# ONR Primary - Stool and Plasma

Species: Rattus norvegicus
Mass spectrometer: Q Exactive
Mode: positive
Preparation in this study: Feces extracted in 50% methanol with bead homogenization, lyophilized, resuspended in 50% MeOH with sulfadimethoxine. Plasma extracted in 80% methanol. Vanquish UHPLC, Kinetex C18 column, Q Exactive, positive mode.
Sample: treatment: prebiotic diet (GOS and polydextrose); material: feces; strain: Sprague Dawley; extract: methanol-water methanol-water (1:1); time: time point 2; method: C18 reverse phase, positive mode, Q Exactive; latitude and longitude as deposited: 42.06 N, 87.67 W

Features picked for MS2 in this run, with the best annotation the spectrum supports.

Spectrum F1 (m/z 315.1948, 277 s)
add_peak(269.1896, 100) "C19H25O+" / add_peak(251.1790, 55) "C19H23+" / add_peak(195.1166, 26) "C15H15+" / add_peak(315.1949, 15) "C20H27O3+ precursor" / add_peak(297.1844, 11) "C20H25O2+" / add_peak(175.1115, 10) "C12H15O+" / add_peak(270.1928, 9) / add_peak(213.1270, 8) "C15H17O+" / add_peak(189.1272, 6) "C13H17O+" / add_peak(252.1824, 5) / add_peak(209.1322, 5) "C16H17+" / add_peak(223.1478, 5) "C17H19+" / add_peak(95.0858, 4) "C7H11+" / add_peak(279.1740, 4) "C20H23O+" / add_peak(183.1164, 4) / add_peak(157.1009, 3) / add_peak(181.1007, 3) / add_peak(81.0703, 3) / add_peak(169.1010, 3) / add_peak(149.0959, 3) / add_peak(145.1009, 2) / add_peak(129.0698, 2) / add_peak(69.0705, 2)
Result: Composition C20H27O3+; not identified further. Class: Prenol lipids. Confidence 1.00.

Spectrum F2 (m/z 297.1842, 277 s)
add_peak(297.1844, 100) "C20H25O2+ precursor" / add_peak(251.1790, 78) "C19H23+" / add_peak(145.1010, 68) "C11H13+" / add_peak(195.1166, 50) "C15H15+" / add_peak(236.1556, 24) "C18H20+•" / add_peak(209.1321, 19) "C16H17+" / add_peak(131.0855, 15) "C10H11+" / add_peak(157.1010, 13) "C12H13+" / add_peak(223.1477, 13) "C17H19+" / add_peak(169.1009, 10) "C13H13+" / add_peak(93.0703, 10) "C7H9+" / add_peak(181.1009, 10) "C14H13+" / add_peak(282.1614, 10) "C19H22O2+•" / add_peak(107.0858, 10) "C8H11+" / add_peak(269.1897, 9) "C19H25O+" / add_peak(95.0859, 8) "C7H11+" / add_peak(279.1742, 8) "C20H23O+" / add_peak(252.1826, 8) / add_peak(183.1167, 8) "C14H15+" / add_peak(269.1533, 7) "C18H21O2+" / add_peak(221.1319, 7) "C17H17+" / add_peak(119.0856, 7) "C9H11+" / add_peak(133.1012, 6) "C10H13+" / add_peak(81.0704, 6) "C6H9+" / add_peak(171.1168, 5) "C13H15+" / add_peak(143.0856, 5) "C11H11+" / add_peak(197.1318, 5) "C15H17+" / add_peak(69.0705, 5) "C5H9+"
Result: Composition C20H25O2+; not identified further. Confidence 1.00.

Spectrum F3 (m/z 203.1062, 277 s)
add_peak(203.1065, 100) "C13H15O2+ precursor" / add_peak(173.0959, 76) "C12H13O+" / add_peak(145.1011, 41) "C11H13+" / add_peak(56.9655, 34) / add_peak(172.0880, 18) "C12H12O+•" / add_peak(117.0699, 14) "C9H9+" / add_peak(157.1010, 13) "C12H13+" / add_peak(185.0957, 12) "C13H13O+" / add_peak(145.0645, 10) "C10H9O+" / add_peak(129.0697, 9) "C10H9+" / add_peak(189.0851, 9) / add_peak(161.0539, 9) / add_peak(180.0804, 8) / add_peak(131.0855, 5) "C10H11+" / add_peak(147.1168, 5) "C11H15+" / add_peak(152.0488, 5) / add_peak(105.0702, 5) "C8H9+" / add_peak(174.0998, 4) / add_peak(157.0648, 4) "C11H9O+" / add_peak(155.0857, 3) "C12H11+" / add_peak(165.0746, 3) / add_peak(142.0775, 3) / add_peak(143.0852, 3) / add_peak(175.1120, 3) / add_peak(133.1015, 2) / add_peak(171.0755, 2) / add_peak(185.1324, 2) / add_peak(107.0860, 2)
Result: Composition C13H15O2+; not identified further. Confidence 0.98.

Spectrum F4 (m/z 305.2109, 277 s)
add_peak(149.1324, 100) "C11H17+" / add_peak(180.1015, 80) / add_peak(229.1949, 74) "C17H25+" / add_peak(305.2104, 73) "C19H29O3+ precursor" / add_peak(135.1169, 59) "C10H15+" / add_peak(151.0750, 40) "C9H11O2+" / add_peak(95.0857, 37) "C7H11+" / add_peak(107.0857, 29) "C8H11+" / add_peak(81.0703, 25) "C6H9+" / add_peak(121.1007, 24) "C9H13+" / add_peak(125.0959, 23) "C8H13O+" / add_peak(287.2002, 21) "C19H27O2+" / add_peak(191.1064, 20) "C12H15O2+" / add_peak(133.1011, 20) "C10H13+" / add_peak(109.1012, 19) "C8H13+" / add_peak(93.0703, 18) "C7H9+" / add_peak(119.0856, 17) "C9H11+" / add_peak(259.2057, 16) "C18H27O+" / add_peak(145.1012, 15) "C11H13+" / add_peak(173.1327, 14) "C13H17+" / add_peak(177.0912, 13) "C11H13O2+" / add_peak(147.1162, 13) "C11H15+" / add_peak(223.1323, 12) "C13H19O3+" / add_peak(83.0860, 12) "C6H11+" / add_peak(159.1166, 12) "C12H15+" / add_peak(287.1658, 12) / add_peak(241.1953, 11) "C18H25+" / add_peak(181.1051, 10)
Result: Composition C19H29O3+; not identified further. Confidence 1.00.

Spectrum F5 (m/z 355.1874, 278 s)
add_peak(355.1877, 100) "C20H28NaO4+ precursor" / add_peak(337.1769, 81) "C20H26NaO3+" / add_peak(338.1807, 9) / add_peak(159.1168, 8) "C12H15+" / add_peak(147.1168, 5) "C11H15+" / add_peak(161.1322, 5) "C12H17+" / add_peak(133.1009, 5) "C10H13+" / add_peak(145.1008, 4) "C11H13+" / add_peak(81.0706, 4) "C6H9+" / add_peak(337.2517, 4) / add_peak(199.1475, 4) "C15H19+" / add_peak(107.0860, 3) / add_peak(109.1015, 3) / add_peak(105.0703, 3) / add_peak(173.1323, 3) / add_peak(119.0856, 3) / add_peak(213.1630, 3) / add_peak(135.1167, 3) / add_peak(93.0702, 3) / add_peak(227.1795, 3) / add_peak(95.0859, 3) / add_peak(121.1013, 2) / add_peak(185.1323, 2) / add_peak(319.2418, 2) / add_peak(131.0855, 2) / add_peak(255.2099, 2) / add_peak(99.0446, 2) / add_peak(175.1482, 2)
Result: Likely formula C20H28O4 ([M+Na]+, ion C20H28NaO4+). Confidence 0.96.
